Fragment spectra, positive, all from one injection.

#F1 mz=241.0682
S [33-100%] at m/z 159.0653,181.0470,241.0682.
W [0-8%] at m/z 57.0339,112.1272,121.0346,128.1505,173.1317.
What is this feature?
Best structure, with high confidence: triacetin, CC(=O)OCC(COC(C)=O)OC(C)=O (C9H14O6, [M+Na]+). Likely class: Glycerolipids. RT = 180 s.
Possible structures for C9H14O6 [M+Na]+ (probability): triacetin, CC(=O)OCC(COC(C)=O)OC(C)=O 93%; something else 7%
Peak formulas, by exact mass: 241.0682 C9H14NaO6+ precursor; 181.0470 C7H10NaO4+; 159.0653 C7H11O4+; 57.0339 C3H5O+

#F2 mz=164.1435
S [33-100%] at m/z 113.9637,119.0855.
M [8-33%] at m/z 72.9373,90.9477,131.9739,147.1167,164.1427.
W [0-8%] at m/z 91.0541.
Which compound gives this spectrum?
Ion formula C11H18N+; adduct and structure open. Likely class: Benzene and substituted derivatives. RT = 197 s.
Peak formulas, by exact mass: 164.1427 C11H18N+ precursor; 147.1167 C11H15+; 119.0855 C9H11+; 91.0541 C7H7+

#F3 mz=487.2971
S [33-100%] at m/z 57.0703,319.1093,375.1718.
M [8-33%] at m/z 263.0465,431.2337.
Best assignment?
Ion formula C29H44O4P+; adduct and structure open. RT = 440 s.
Peak formulas, by exact mass: 431.2337 C25H36O4P+; 375.1718 C21H28O4P+; 319.1093 C17H20O4P+; 263.0465 C13H12O4P+; 57.0703 C4H9+

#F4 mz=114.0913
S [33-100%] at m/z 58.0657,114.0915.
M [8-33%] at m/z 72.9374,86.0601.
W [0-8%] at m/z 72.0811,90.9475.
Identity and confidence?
C6H12NO+; most likely C6H11NO as [M+H]+. No structure assigned. RT = 549 s.
Peak formulas, by exact mass: 114.0915 C6H12NO+ precursor; 86.0601 C4H8NO+; 72.0811 C4H10N+; 58.0657 C3H8N+

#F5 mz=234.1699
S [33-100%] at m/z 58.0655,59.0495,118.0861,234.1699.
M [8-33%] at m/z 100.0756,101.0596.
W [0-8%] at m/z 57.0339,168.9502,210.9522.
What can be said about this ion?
Ion formula C11H24NO4+; adduct and structure open. RT = 30 s.
Peak formulas, by exact mass: 234.1699 C11H24NO4+ precursor; 118.0861 C5H12NO2+; 101.0596 C5H9O2+; 100.0756 C5H10NO+; 59.0495 C3H7O+; 58.0655 C3H8N+; 57.0339 C3H5O+

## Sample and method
Acquired on: Q Exactive
Method: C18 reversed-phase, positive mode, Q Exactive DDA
Run type: blank
Project: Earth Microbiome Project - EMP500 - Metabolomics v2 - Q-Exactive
